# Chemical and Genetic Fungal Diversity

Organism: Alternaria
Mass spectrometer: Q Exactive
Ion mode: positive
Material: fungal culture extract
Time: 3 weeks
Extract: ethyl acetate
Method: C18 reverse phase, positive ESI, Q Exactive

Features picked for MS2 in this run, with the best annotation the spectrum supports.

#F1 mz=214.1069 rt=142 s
+++ above 30% of base peak: 172.0964 [C8H14NO3+ loss of C2H2O]. ++ 5-30%: 57.0701 [C4H9+] / 85.0646 [C5H9O+] / 86.0962 [C5H12N+] / 149.9401 / 151.0724 / 214.1068 [C10H16NO4+ precursor]. + below 5%: 69.0698 / 79.0541 / 81.0698 / 95.0490 / 95.0854 / 102.0184 / 107.0488 / 129.0907 / 149.0958 / 154.0858 / 173.0999 / 196.0964.
Call: Ion C10H16NO4+, likely [M+H]+ of C10H15NO4; structure open. Estimated probability 0.77.

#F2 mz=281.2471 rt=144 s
+++ above 30% of base peak: 55.0545 [C4H7+] / 57.0701 [C4H9+] / 67.0543 [C5H7+] / 69.0698 [C5H9+] / 81.0698 [C6H9+] / 83.0854 [C6H11+] / 95.0854 [C7H11+] / 97.1011 [C7H13+] / 109.1010 [C8H13+] / 111.1167 [C8H15+] / 119.0854 [C9H11+] / 121.1009 [C9H13+] / 133.1009 [C10H13+] / 147.1167 [C11H15+] / 161.1323 / 245.2257 [C18H29+ loss of 2 H2O] / 263.2362 [C18H31O+ loss of H2O]. ++ 5-30%: 71.0855 [C5H11+] / 93.0697 [C7H9+] / 107.0853 [C8H11+] / 123.0801 [C8H11O+] / 123.1167 [C9H15+] / 135.1166 [C10H15+] / 149.1325 [C11H17+] / 163.1479 [C12H19+] / 175.1477 / 235.0484 / 258.0909.
Call: The ion is C18H33O2+. Estimated probability 1.00.

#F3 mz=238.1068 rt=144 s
+++ above 30% of base peak: 197.0805 [C10H13O4+ loss of C2H3N] / 198.1122. ++ 5-30%: 95.0490 [C6H7O+] / 134.0598 [C8H8NO+] / 135.0439 [C8H7O2+] / 137.0595 [C8H9O2+] / 153.0907 [C9H13O2+ loss of C3H3NO2] / 161.0594 [C10H9O2+ loss of C2H7NO2] / 164.1066 [C10H14NO+ loss of C2H2O3] / 178.0859 [C10H12NO2+ loss of C2H4O2] / 181.0854 [C10H13O3+ loss of C2H3NO] / 196.0959 [C10H14NO3+ loss of C2H2O] / 238.1079 [C12H16NO4+ precursor]. + below 5%: 81.0697 [C6H9+] / 109.0645 / 122.0598 / 125.0231 [C6H5O3+] / 125.0595 / 133.0646 [C9H9O+] / 138.0546 [C7H8NO2+] / 139.0387 [C7H7O3+ loss of C5H9NO] / 142.0497 [C6H8NO3+ loss of C6H8O] / 152.0702 / 177.0549 / 179.0695 [C10H11O3+ loss of C2H5NO] / 180.1013 / 192.0999 / 219.0650.
Call: The ion is C12H16NO4+. Estimated probability 0.98.

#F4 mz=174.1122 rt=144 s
+++ above 30% of base peak: 86.0963 [C5H12N+ loss of C3H4O3] / 128.1068 [C7H14NO+ loss of CH2O2]. ++ 5-30%: 67.0542 / 109.1010 / 132.1017 [C6H14NO2+ loss of C2H2O] / 146.0597. + below 5%: 69.0699 / 87.0995 / 125.0231 / 129.1103 / 130.0649.
Call: [M+H]+, C8H15NO3, CC(=O)NC(CC(C)C)C(=O)O, N-acetyl-l-leucine [level 2] Ambiguous: N-Acetyl-D-allo-isoleucine (CCC(C)C(N=C(C)O)C(=O)O) fits too.

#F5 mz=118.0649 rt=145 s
+++ above 30% of base peak: 91.0541 [C7H7+ loss of HCN] / 118.0649 [C8H8N+ precursor]. ++ 5-30%: 53.0389 [C4H5+ loss of C4H3N] / 72.0806 / 95.0490. + below 5%: 57.0701 / 58.0653 / 59.0731 / 60.0446 / 65.0387 / 100.0754 / 105.0446 / 115.0542.
Call: The ion is C8H8N+. Estimated probability 1.00.

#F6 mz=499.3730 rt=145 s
+++ above 30% of base peak: 102.0912 [C5H12NO+] / 116.1068 [C6H14NO+] / 499.3732 [C27H51N2O6+ precursor]. ++ 5-30%: 84.0807 [C5H10N+] / 123.1166 [C9H15+] / 142.1223 [C8H16NO+] / 184.1687 [C11H22NO+] / 198.1851 [C12H24NO+] / 302.1950 [C15H28NO5+]. + below 5%: 128.1070 / 202.1073 / 316.2122 / 399.2854 [C21H39N2O5+].
Call: Ion C27H51N2O6+, likely [M+H]+ of C27H50N2O6; structure open. Estimated probability 0.97.

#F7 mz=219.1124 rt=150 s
+++ above 30% of base peak: 159.0914 [C10H11N2+ loss of C2H4O2] / 160.0754 [C10H10NO+ loss of C2H5NO] / 177.1019 [C10H13N2O+ loss of C2H2O]. ++ 5-30%: 84.0442 [C4H6NO+] / 86.0963 / 132.0805 [C9H10N+ loss of C3H5NO2] / 161.0788 / 178.0838 / 201.1021 [C12H13N2O+ loss of H2O] / 219.1132 [C12H15N2O2+ precursor]. + below 5%: 130.0650 / 132.0442 / 132.1015 / 172.1329 / 178.1053.
Call: The ion is C12H15N2O2+. Estimated probability 1.00.

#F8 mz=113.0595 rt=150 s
+++ above 30% of base peak: 69.0334 [C4H5O+ loss of C2H4O] / 113.0594 [C6H9O2+ precursor]. ++ 5-30%: 67.0543 [C5H7+ loss of CH2O2] / 68.0495 / 69.0698 [C5H9+ loss of CO2] / 72.9370 / 79.0541 / 90.9475 / 95.0489 [C6H7O+ loss of H2O] / 96.0806. + below 5%: 53.0024 / 57.0337 / 70.0286 / 70.0367 / 70.0651 / 71.0490 [C4H7O+ loss of C2H2O] / 85.0648 / 95.0125 / 95.0853 / 96.0077 / 97.0644 / 108.9582.
Call: The ion is C6H9O2+. May be an in-source fragment. Estimated probability 1.00.

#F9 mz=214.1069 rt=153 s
+++ above 30% of base peak: 172.0964 [C8H14NO3+ loss of C2H2O]. ++ 5-30%: 57.0701 [C4H9+] / 85.0646 [C5H9O+] / 86.0962 [C5H12N+] / 151.0725 / 214.1070 [C10H16NO4+ precursor]. + below 5%: 81.0697 / 95.0853 / 129.0907 / 149.9401 / 154.0856 / 173.0999 / 196.0423 / 196.0959.
Call: Ion C10H16NO4+, likely [M+H]+ of C10H15NO4; structure open. Estimated probability 0.78.

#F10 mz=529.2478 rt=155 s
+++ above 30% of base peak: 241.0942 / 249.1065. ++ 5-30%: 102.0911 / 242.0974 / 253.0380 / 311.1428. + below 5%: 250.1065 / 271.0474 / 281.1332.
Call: Unknown.

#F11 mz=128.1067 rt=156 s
+++ above 30% of base peak: 69.0698 [C5H9+ loss of C2H5NO] / 86.0962 [C5H12N+ loss of C2H2O] / 128.1067 [C7H14NO+ precursor]. ++ 5-30%: 55.0544 [C4H7+ loss of C3H7NO] / 57.0700 [C4H9+ loss of C3H5NO] / 81.0698 [C6H9+ loss of CH5NO] / 82.0650 [C5H8N+ loss of C2H6O] / 83.0489 [C5H7O+ loss of C2H7N] / 83.0853 [C6H11+ loss of CH3NO] / 100.0756 [C5H10NO+ loss of C2H4] / 110.0599 / 111.0440 / 111.0800 [C7H11O+ loss of NH3]. + below 5%: 55.0180 [C3H3O+ loss of C4H11N] / 60.0445 [C2H6NO+ loss of C5H8] / 67.0543 [C5H7+ loss of C2H7NO] / 69.0333 [C4H5O+ loss of C3H9N] / 70.0732 / 71.0489 [C4H7O+ loss of C3H7N] / 72.0443 [C3H6NO+ loss of C4H8] / 84.0441 [C4H6NO+ loss of C3H8] / 84.0806 [C5H10N+ loss of C2H4O] / 85.0281 / 85.0507 / 85.0646 [C5H9O+ loss of C2H5N] / 85.1008 [C6H13+ loss of HNCO] / 86.0598 [C4H8NO+ loss of C3H6] / 109.0646.
Call: The ion is C7H14NO+. Estimated probability 1.00.

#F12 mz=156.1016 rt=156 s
+++ above 30% of base peak: 128.1067 [C7H14NO+ loss of CO] / 156.1016 [C8H14NO2+ precursor]. ++ 5-30%: 69.0698 [C5H9+ loss of C3H5NO2] / 83.0853 [C6H11+ loss of C2H3NO2] / 85.1010 [C6H13+ loss of C2HNO2] / 86.0962 [C5H12N+ loss of C3H2O2] / 97.0282 [C5H5O2+ loss of C3H9N] / 111.0802 [C7H11O+ loss of CH3NO]. + below 5%: 55.0180 / 55.0544 / 57.0701 / 58.0653 [C3H8N+ loss of C5H6O2] / 67.0542 / 83.0125 / 93.0696 / 97.0646 [C6H9O+ loss of C2H5NO] / 100.0391 / 129.1102 / 139.0750 [C8H11O2+ loss of NH3].
Call: The ion is C8H14NO2+. Estimated probability 1.00.

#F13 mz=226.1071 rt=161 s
+++ above 30% of base peak: 108.0441 [C6H6NO+] / 180.1014 [C10H14NO2+ loss of CH2O2] / 208.0964 [C11H14NO3+ loss of H2O]. ++ 5-30%: 55.0544 [C4H7+] / 80.0493 [C5H6N+] / 83.0489 [C5H7O+] / 101.0595 [C5H9O2+] / 120.0805 [C8H10N+] / 122.0597 [C7H8NO+] / 148.0751 [C9H10NO+ loss of C2H6O3] / 150.0910 [C9H12NO+ loss of C2H4O3] / 162.0909 [C10H12NO+ loss of CH2O2 + H2O] / 165.0882 / 181.1048 / 226.1069 [C11H16NO4+ precursor]. + below 5%: 85.0646 / 123.0437 / 126.0546 / 134.0962 / 149.0959 / 163.0724 / 167.0699 / 167.1062 / 190.0854 / 191.1062 / 195.0986 / 209.0993 / 209.1171.
Call: Ion C11H16NO4+, likely [M+H]+ of C11H15NO4; structure open. Estimated probability 1.00.
Ranked candidates for C11H15NO4 [M+H]+: 5-[2-formyl-5-(hydroxymethyl)pyrrol-1-yl]pentanoic acid, O=Cc1ccc(CO)n1CCCCC(=O)O (in silico), p=11%; other, p=89%

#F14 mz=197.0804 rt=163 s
+++ above 30% of base peak: 137.0595 [C8H9O2+ loss of C2H4O2] / 197.0804 [C10H13O4+ precursor]. ++ 5-30%: 81.0697 [C6H9+] / 109.0646 [C7H9O+ loss of C3H4O3] / 133.0645 [C9H9O+ loss of CH2O2 + H2O] / 151.0750 [C9H11O2+ loss of CH2O2]. + below 5%: 79.0541 [C6H7+] / 95.0853 / 105.0697 / 123.0437 / 123.0802 [C8H11O+ loss of C2H2O3] / 138.0628 / 153.0908 / 156.1017 / 161.0592 [C10H9O2+ loss of 2 H2O] / 179.0699 [C10H11O3+ loss of H2O].
Call: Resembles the [M+H]+ spectrum of Terrein (CCCC1CC(=O)C(=O)C1=O, m/z 155.0703); the precursor differs by +C2H2O. So [M+H]+ of C10H12O4. Reads as an acetyl group added. The scaffold is a hypothesis.

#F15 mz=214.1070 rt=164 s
+++ above 30% of base peak: 172.0964 [C8H14NO3+ loss of C2H2O]. ++ 5-30%: 57.0701 [C4H9+] / 85.0646 [C5H9O+] / 86.0962 [C5H12N+] / 140.0339 [C6H6NO3+ loss of C4H10O] / 153.0437 / 162.0489 / 168.1015 [C9H14NO2+ loss of CH2O2] / 196.0965 [C10H14NO3+ loss of H2O] / 214.1068 [C10H16NO4+ precursor]. + below 5%: 69.0698 / 81.0697 / 95.0854 / 102.0184 / 109.1009 / 112.0755 / 128.0338 / 129.0906 / 144.1016 / 151.0727 / 154.0858 / 173.0999 / 197.0804.
Call: Ion C10H16NO4+, likely [M+H]+ of C10H15NO4; structure open. Estimated probability 0.77.

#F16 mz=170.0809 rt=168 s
+++ above 30% of base peak: 125.0595 [C7H9O2+ loss of CH3NO] / 153.0544 [C8H9O3+ loss of NH3] / 170.0807 [C8H12NO3+ precursor]. ++ 5-30%: 69.0699 [C5H9+] / 72.0443 [C3H6NO+ loss of C5H6O2] / 72.0807 [C4H10N+ loss of C4H2O3] / 79.0541 [C6H7+ loss of C2H5NO3] / 81.0698 [C6H9+ loss of C2H3NO3] / 83.0490 [C5H7O+ loss of C3H5NO2] / 85.0283 [C4H5O2+ loss of C4H7NO] / 86.0963 [C5H12N+ loss of C3O3] / 89.0708 / 97.0647 [C6H9O+ loss of C2H3NO2] / 102.0549 [C4H8NO2+ loss of C4H4O] / 107.0490 [C7H7O+ loss of CH5NO2] / 107.0853 / 109.0647 [C7H9O+ loss of CH3NO2] / 109.1010 / 111.0439 [C6H7O2+ loss of C2H5NO] / 123.0802 / 125.0958 / 128.0703 [C6H10NO2+ loss of C2H2O] / 128.9505 / 143.0701 [C7H11O3+ loss of HCN] / 146.9611 / 148.0183 / 151.0387 / 152.0701 [C8H10NO2+ loss of H2O].
Call: The ion is C8H12NO3+. Estimated probability 0.97.

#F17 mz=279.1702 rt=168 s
+++ above 30% of base peak: 86.0963 [C5H12N+] / 191.0700 [C11H11O3+ loss of C4H12N2] / 261.0753. ++ 5-30%: 67.0543 [C5H7+] / 69.0699 [C5H9+] / 81.0698 [C6H9+] / 95.0854 [C7H11+] / 120.0806 [C8H10N+] / 166.0860 [C9H12NO2+] / 219.0649 / 219.0977 / 243.0649 / 279.1661. + below 5%: 71.0127 / 87.0996 / 89.0231 [C3H5O3+] / 109.1010 [C8H13+] / 123.1167 / 149.0231 [C8H5O3+] / 151.0386 [C8H7O3+] / 187.0751 / 192.0736 / 215.0703 / 217.0841 / 233.1146 / 262.0792.
Call: Ion C15H23N2O3+, likely [M+H]+ of C15H22N2O3; structure open. Class: Carboxylic acids and derivatives. Estimated probability 0.98.

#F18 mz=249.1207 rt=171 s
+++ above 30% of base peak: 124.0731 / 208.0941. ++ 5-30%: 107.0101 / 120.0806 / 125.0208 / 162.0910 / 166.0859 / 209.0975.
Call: No annotation.

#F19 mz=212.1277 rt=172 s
+++ above 30% of base peak: 180.1015 [C10H14NO2+ loss of CH4O] / 212.1277 [C11H18NO3+ precursor]. ++ 5-30%: 57.0701 [C4H9+] / 152.1067 [C9H14NO+ loss of C2H4O2] / 156.0652 [C7H10NO3+ loss of C4H8] / 167.1063 [C10H15O2+ loss of CH3NO] / 185.1169 [C10H17O3+ loss of HCN]. + below 5%: 85.0646 / 86.0962 / 96.0442 / 107.0853 / 124.0391 / 127.0387 [C6H7O3+ loss of C5H11N] / 128.0704 [C6H10NO2+ loss of C5H8O] / 129.0544 [C6H9O3+ loss of C5H9N] / 135.0802 / 139.0387 [C7H7O3+ loss of C4H11N] / 139.1117 / 140.0339 [C6H6NO3+ loss of C5H12] / 140.0703 / 153.0907 / 155.0575 / 170.0808 [C8H12NO3+ loss of C3H6] / 181.1050 / 184.1328 [C10H18NO2+ loss of CO] / 194.1170 [C11H16NO2+ loss of H2O] / 195.0648 / 195.1013.
Call: Ion C11H18NO3+, likely [M+H]+ of C11H17NO3; structure open. Estimated probability 0.95.

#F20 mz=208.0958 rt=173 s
+++ above 30% of base peak: 120.0805 [C8H10N+ phenylalanine immonium] / 166.0859 [C9H12NO2+ loss of C2H2O]. ++ 5-30%: 124.0730 / 162.0909 [C10H12NO+ loss of CH2O2]. + below 5%: 107.0101 / 121.0839 / 208.0946 [C11H14NO3+ precursor].
Call: [M+H]+, C11H13NO3, CC(=O)NC(Cc1ccccc1)C(=O)O, N-acetylphenylalanine [level 2] May be an in-source fragment of F18.

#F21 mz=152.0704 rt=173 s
+++ above 30% of base peak: 110.0599 [C6H8NO+ loss of C2H2O]. ++ 5-30%: 79.0541 [C6H7+ loss of C2H3NO2] / 83.0490 [C5H7O+ loss of C3H3NO] / 88.0230 / 93.0697 [C7H9+ loss of CHNO2] / 107.0490 [C7H7O+ loss of CH3NO] / 107.0853 / 111.0439 [C6H7O2+ loss of C2H3N] / 111.0801 / 125.0596 [C7H9O2+ loss of HCN] / 135.0439 [C8H7O2+ loss of NH3] / 135.0803 / 152.0700 [C8H10NO2+ precursor]. + below 5%: 67.0542 [C5H7+ loss of C3H3NO2] / 81.0697 [C6H9+ loss of C2HNO2] / 88.0041 / 91.0541 / 95.0490 [C6H7O+ loss of C2H3NO] / 95.0855 / 97.0094 / 97.0282 [C5H5O2+ loss of C3H5N] / 97.0647 [C6H9O+ loss of C2HNO] / 105.0698 / 109.0646 / 111.0200 / 111.0632 / 111.9682 / 123.0804.
Call: The ion is C8H10NO2+. Estimated probability 1.00.

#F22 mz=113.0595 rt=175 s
+++ above 30% of base peak: 69.0334 [C4H5O+ loss of C2H4O] / 113.0594 [C6H9O2+ precursor]. ++ 5-30%: 67.0542 [C5H7+ loss of CH2O2] / 68.0494 / 72.9370 / 79.0541 / 95.0490 [C6H7O+ loss of H2O] / 96.0806. + below 5%: 53.0025 / 57.0337 / 69.0698 [C5H9+ loss of CO2] / 70.0287 / 70.0367 / 70.0651 / 71.0490 [C4H7O+ loss of C2H2O] / 72.0442 / 85.0646 [C5H9O+ loss of CO] / 90.9475 / 95.0854 / 96.0077 / 97.0646.
Call: The ion is C6H9O2+. Estimated probability 1.00.
Ranked candidates for C6H10O3 [M+H-H2O]+: (Hydroxyethyl)methacrylate, C=C(C)C(=O)OCCO, p=14%; other, p=86%
